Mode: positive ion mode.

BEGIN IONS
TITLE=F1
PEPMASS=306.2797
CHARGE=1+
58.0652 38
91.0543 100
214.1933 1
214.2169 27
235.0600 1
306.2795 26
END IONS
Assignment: Likely formula C20H36NO ([M]+, ion C20H36NO+). Likely class: Benzene and substituted derivatives. Estimated probability 0.84. Eluted at 6.5 min.
Assigned peaks: 306.2795 precursor; 214.2169 C13H28NO+; 91.0543 C7H7+; 58.0652 C3H8N+
Ranked candidates for C20H36NO [M]+: CCCCCCCCCCCC[N+](C)(O)Cc1ccccc1 (in silico) (0.07); C[N+](C)(CCCCCCCCCCCO)Cc1ccccc1 (in silico) (0.06); not listed (0.87)

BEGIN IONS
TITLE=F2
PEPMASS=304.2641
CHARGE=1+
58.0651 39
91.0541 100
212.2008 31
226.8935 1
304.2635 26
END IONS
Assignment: Likely formula C20H34NO ([M]+, ion C20H34NO+). Likely class: Benzene and substituted derivatives. Estimated probability 0.95. Eluted at 6.6 min.
Assigned peaks: 304.2635 precursor; 212.2008 C13H26NO+; 91.0541 C7H7+; 58.0651 C3H8N+
Ranked candidates for C20H34NO [M]+: CC(=O)CCCCCCCCC[N+](C)(C)Cc1ccccc1 (in silico) (0.22); not listed (0.78)

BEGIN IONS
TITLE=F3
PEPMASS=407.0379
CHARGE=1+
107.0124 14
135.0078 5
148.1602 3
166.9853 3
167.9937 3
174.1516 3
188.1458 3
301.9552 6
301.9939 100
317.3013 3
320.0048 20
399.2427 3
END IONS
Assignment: Not annotated. Eluted at 6.6 min.

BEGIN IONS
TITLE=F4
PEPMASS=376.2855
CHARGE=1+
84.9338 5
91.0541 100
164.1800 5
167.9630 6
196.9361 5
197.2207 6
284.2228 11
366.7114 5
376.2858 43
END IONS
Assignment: Ion formula C23H38NO3+; adduct and structure open. Estimated probability 0.99. Eluted at 6.6 min.
Assigned peaks: 376.2858 precursor; 91.0541 C7H7+

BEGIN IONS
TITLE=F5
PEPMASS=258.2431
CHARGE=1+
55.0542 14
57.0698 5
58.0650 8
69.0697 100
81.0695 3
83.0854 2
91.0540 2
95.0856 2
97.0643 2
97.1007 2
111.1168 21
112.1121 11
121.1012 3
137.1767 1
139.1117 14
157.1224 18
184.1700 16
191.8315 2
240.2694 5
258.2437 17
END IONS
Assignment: Likely formula C15H31NO2 ([M+H]+, ion C15H32NO2+). Likely class: Fatty Acyls. Estimated probability 0.92. Eluted at 6.7 min.
Assigned peaks: 258.2437 precursor; 184.1700 C11H22NO+; 157.1224 C9H17O2+; 139.1117 C9H15O+; 112.1121 C7H14N+; 111.1168 C8H15+; 69.0697 C5H9+; 58.0650 C3H8N+; 57.0698 C4H9+; 55.0542 C4H7+

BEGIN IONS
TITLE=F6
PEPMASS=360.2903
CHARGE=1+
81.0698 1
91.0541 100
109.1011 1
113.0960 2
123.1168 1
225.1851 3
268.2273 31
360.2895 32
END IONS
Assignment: Ion formula C23H38NO2+; adduct and structure open. Likely class: Benzene and substituted derivatives. Estimated probability 1.00. Eluted at 6.7 min.
Assigned peaks: 360.2895 precursor; 268.2273 C16H30NO2+; 91.0541 C7H7+

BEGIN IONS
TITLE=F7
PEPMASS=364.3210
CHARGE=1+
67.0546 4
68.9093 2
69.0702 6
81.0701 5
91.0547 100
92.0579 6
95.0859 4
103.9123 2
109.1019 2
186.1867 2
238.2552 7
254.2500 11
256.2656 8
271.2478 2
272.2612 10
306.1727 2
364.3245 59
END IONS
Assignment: Unassigned. Eluted at 6.7 min.

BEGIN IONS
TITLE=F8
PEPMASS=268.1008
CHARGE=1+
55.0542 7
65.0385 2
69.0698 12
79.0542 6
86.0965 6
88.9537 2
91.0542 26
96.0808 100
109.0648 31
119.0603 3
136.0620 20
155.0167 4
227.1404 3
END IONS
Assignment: Likely formula C13H17NO3S ([M+H]+, ion C13H18NO3S+). Likely class: Benzene and substituted derivatives. Estimated probability 0.98. Eluted at 6.8 min.
Assigned peaks: 109.0648 C7H9O+; 96.0808 C6H10N+; 91.0542 C7H7+; 86.0965 C5H12N+; 79.0542 C6H7+; 69.0698 C5H9+; 55.0542 C4H7+
Ranked candidates: 5-cyanopentyl 4-methylbenzenesulfonate, Cc1ccc(S(=O)(=O)OCCCCCC#N)cc1 as [M+H]+ (0.30); (cyclohexylideneamino) 4-methylbenzenesulfonate, Cc1ccc(S(=O)(=O)ON=C2CCCCC2)cc1 as [M+H]+ (0.07); 6-[(4-methylphenyl)sulfonylamino]hexanoic acid, Cc1ccc(S(=O)(=O)NCCCCCC(=O)O)cc1 as [M+H-H2O]+ (0.03); not listed (0.60)

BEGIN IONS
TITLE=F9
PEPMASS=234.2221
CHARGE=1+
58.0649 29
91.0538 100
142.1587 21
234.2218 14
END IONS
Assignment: Likely formula C16H27N ([M+H]+, ion C16H28N+). Likely class: Benzene and substituted derivatives. Estimated probability 0.94. Eluted at 6.8 min.
Assigned peaks: 234.2218 precursor; 142.1587 C9H20N+; 91.0538 C7H7+; 58.0649 C3H8N+

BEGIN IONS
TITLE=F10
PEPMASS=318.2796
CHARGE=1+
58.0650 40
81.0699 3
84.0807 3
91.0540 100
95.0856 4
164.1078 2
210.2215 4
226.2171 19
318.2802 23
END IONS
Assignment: Ion formula C21H36NO+; adduct and structure open. Likely class: Benzene and substituted derivatives. Estimated probability 1.00. Eluted at 6.9 min.
Assigned peaks: 318.2802 precursor; 226.2171 C14H28NO+; 210.2215 C14H28N+; 91.0540 C7H7+; 58.0650 C3H8N+

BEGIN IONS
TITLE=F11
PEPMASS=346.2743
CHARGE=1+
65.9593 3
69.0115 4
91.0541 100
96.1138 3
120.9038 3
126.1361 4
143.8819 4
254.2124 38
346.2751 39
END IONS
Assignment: Ion formula C22H36NO2+; adduct and structure open. Estimated probability 0.99. Eluted at 6.9 min.
Assigned peaks: 346.2751 precursor; 91.0541 C7H7+

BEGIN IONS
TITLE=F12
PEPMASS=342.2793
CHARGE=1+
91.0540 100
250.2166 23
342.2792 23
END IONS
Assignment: Ion formula C23H36NO+; adduct and structure open. Estimated probability 0.99. Eluted at 6.9 min.
Assigned peaks: 342.2792 precursor; 250.2166 C16H28NO+; 91.0540 C7H7+

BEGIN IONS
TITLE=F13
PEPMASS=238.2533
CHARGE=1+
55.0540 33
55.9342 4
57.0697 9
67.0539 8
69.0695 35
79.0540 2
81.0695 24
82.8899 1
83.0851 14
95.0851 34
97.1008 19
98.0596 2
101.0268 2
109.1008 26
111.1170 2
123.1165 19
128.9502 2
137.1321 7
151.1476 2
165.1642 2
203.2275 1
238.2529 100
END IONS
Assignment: Ion formula C16H32N+; adduct and structure open. Estimated probability 1.00. Eluted at 7.0 min.
Assigned peaks: 238.2529 precursor; 165.1642 C12H21+; 151.1476 C11H19+; 137.1321 C10H17+; 123.1165 C9H15+; 111.1170 C8H15+; 109.1008 C8H13+; 97.1008 C7H13+; 95.0851 C7H11+; 83.0851 C6H11+; 81.0695 C6H9+; 79.0540 C6H7+; 69.0695 C5H9+; 67.0539 C5H7+; 57.0697 C4H9+; 55.0540 C4H7+

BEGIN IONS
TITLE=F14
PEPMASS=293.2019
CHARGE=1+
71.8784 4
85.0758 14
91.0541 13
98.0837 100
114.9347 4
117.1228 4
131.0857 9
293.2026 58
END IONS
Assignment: Tentative composition C20H25N2+. Estimated probability 0.82. Eluted at 7.0 min.
Assigned peaks: 293.2026 precursor; 131.0857 C10H11+; 91.0541 C7H7+; 85.0758 C4H9N2+

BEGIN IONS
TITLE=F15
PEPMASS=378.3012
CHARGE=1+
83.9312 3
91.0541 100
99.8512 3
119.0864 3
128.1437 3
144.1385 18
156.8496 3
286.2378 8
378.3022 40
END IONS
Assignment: Ion formula C23H40NO3+; adduct and structure open. Estimated probability 0.98. Eluted at 7.2 min.
Assigned peaks: 378.3022 precursor; 286.2378 C16H32NO3+; 144.1385 C8H18NO+; 91.0541 C7H7+

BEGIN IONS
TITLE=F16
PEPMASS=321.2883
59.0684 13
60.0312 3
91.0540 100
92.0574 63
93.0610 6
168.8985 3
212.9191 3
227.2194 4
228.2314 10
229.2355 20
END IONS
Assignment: No confident match or formula. Eluted at 7.2 min.

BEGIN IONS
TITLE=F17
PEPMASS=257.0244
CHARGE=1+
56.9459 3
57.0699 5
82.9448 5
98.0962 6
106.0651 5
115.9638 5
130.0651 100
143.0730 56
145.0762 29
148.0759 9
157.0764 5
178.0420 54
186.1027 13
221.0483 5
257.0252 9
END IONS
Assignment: Tentative composition C11H11Cl2N2O+. Estimated probability 0.84. Eluted at 7.3 min.
Assigned peaks: 257.0252 precursor; 221.0483 C11H10ClN2O+; 178.0420 C10H9ClN+; 157.0764 C10H9N2+; 148.0759 C9H10NO+; 145.0762 C9H9N2+; 143.0730 C10H9N+•; 130.0651 C9H8N+; 106.0651 C7H8N+; 82.9448 CHCl2+; 57.0699 C4H9+

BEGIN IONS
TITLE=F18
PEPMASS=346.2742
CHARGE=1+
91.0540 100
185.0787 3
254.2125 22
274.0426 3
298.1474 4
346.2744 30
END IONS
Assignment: Ion formula C22H36NO2+; adduct and structure open. Estimated probability 0.99. Eluted at 7.3 min.
Assigned peaks: 346.2744 precursor; 91.0540 C7H7+

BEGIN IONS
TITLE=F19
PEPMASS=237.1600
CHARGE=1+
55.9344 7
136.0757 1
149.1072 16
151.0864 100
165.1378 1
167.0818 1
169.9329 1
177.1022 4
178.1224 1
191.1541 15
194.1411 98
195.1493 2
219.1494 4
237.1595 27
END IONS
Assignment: Likely formula C13H20N2O2 ([M+H]+, ion C13H21N2O2+). Estimated probability 0.73. Eluted at 7.3 min.
Assigned peaks: 237.1595 precursor; 194.1411 C11H18N2O+•; 191.1541 C12H19N2+; 177.1022 C10H13N2O+; 151.0864 C8H11N2O+; 149.1072 C9H13N2+

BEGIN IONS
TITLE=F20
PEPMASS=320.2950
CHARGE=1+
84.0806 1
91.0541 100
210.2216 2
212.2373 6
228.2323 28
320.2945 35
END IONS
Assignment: Ion formula C21H38NO+; adduct and structure open. Likely class: Benzene and substituted derivatives. Estimated probability 1.00. Eluted at 7.3 min.
Assigned peaks: 320.2945 precursor; 228.2323 C14H30NO+; 212.2373 C14H30N+; 91.0541 C7H7+
Ranked candidates for C21H38NO [M]+: benzyl-(2-hydroxydodecyl)-dimethylazanium, CCCCCCCCCCC(O)C[N+](C)(C)Cc1ccccc1 (0.18); benzyl-(12-hydroxydodecyl)-dimethylazanium, C[N+](C)(CCCCCCCCCCCCO)Cc1ccccc1 (0.12); benzyl-(11-hydroxydodecyl)-dimethylazanium, CC(O)CCCCCCCCCC[N+](C)(C)Cc1ccccc1 (0.05); not listed (0.65)

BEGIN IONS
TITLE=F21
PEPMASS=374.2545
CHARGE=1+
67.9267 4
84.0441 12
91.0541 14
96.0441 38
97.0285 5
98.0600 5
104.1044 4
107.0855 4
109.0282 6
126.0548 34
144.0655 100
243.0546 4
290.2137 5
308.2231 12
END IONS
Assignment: Ion formula C19H36NO6+; adduct and structure open. Estimated probability 0.93. Eluted at 7.4 min.
Assigned peaks: 144.0655 C6H10NO3+; 126.0548 C6H8NO2+; 109.0282 C6H5O2+; 98.0600 C5H8NO+; 97.0285 C5H5O2+; 96.0441 C5H6NO+; 91.0541 C7H7+; 84.0441 C4H6NO+

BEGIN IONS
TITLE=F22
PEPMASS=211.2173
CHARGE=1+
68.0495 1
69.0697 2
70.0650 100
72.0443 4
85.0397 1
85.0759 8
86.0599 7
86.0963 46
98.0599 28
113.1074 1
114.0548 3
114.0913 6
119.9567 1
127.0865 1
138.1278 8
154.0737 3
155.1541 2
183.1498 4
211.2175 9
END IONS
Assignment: Ion formula C13H27N2+; adduct and structure open. Estimated probability 0.98. Eluted at 7.5 min.
Assigned peaks: 211.2175 precursor; 138.1278 C9H16N+; 86.0963 C5H12N+; 85.0759 C4H9N2+; 70.0650 C4H8N+

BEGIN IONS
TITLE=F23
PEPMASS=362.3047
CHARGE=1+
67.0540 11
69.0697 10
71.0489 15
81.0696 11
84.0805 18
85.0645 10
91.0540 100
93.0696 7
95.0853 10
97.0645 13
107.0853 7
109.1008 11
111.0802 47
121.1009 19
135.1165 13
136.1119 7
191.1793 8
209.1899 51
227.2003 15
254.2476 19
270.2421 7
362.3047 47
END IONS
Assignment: Ion formula C23H40NO2+; adduct and structure open. Likely class: Benzene and substituted derivatives. Estimated probability 1.00. Eluted at 7.5 min.
Assigned peaks: 362.3047 precursor; 270.2421 C16H32NO2+; 254.2476 C16H32NO+; 227.2003 C14H27O2+; 209.1899 C14H25O+; 191.1793 C14H23+; 136.1119 C9H14N+; 135.1165 C10H15+; 121.1009 C9H13+; 111.0802 C7H11O+; 109.1008 C8H13+; 107.0853 C8H11+; 97.0645 C6H9O+; 95.0853 C7H11+; 93.0696 C7H9+; 91.0540 C7H7+; 85.0645 C5H9O+; 84.0805 C5H10N+; 81.0696 C6H9+; 71.0489 C4H7O+; 69.0697 C5H9+; 67.0540 C5H7+

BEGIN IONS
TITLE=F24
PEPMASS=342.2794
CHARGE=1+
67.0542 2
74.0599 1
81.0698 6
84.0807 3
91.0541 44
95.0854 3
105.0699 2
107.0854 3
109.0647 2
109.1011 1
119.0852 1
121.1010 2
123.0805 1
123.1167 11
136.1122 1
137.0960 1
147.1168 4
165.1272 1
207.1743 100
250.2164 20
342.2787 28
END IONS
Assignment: Ion formula C23H36NO+; adduct and structure open. Estimated probability 0.98. Eluted at 7.5 min.
Assigned peaks: 342.2787 precursor; 250.2164 C16H28NO+; 207.1743 C14H23O+; 123.1167 C9H15+; 91.0541 C7H7+; 81.0698 C6H9+

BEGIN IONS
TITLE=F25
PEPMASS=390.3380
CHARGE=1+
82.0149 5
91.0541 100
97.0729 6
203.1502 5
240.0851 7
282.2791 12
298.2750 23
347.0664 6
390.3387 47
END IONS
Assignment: Ion formula C25H44NO2+; adduct and structure open. Estimated probability 0.98. Eluted at 7.6 min.
Assigned peaks: 390.3387 precursor; 282.2791 C18H36NO+; 91.0541 C7H7+
Ranked candidates for C25H44NO2 [M]+: benzyl-bis(2-hydroxyethyl)-[(E)-tetradec-1-enyl]azanium, CCCCCCCCCCCCC=C[N+](CCO)(CCO)Cc1ccccc1 (0.16); C[N+](C)(CCCCCCCCCCCCCCCC(=O)O)Cc1ccccc1 (in silico) (0.14); not listed (0.70)

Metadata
Organism or sample type: Escherichia coli
Acquired on: Orbitrap ID-X
This injection: extract: butanol; method: Orbitrap ID-X LC-MS/MS
Dataset: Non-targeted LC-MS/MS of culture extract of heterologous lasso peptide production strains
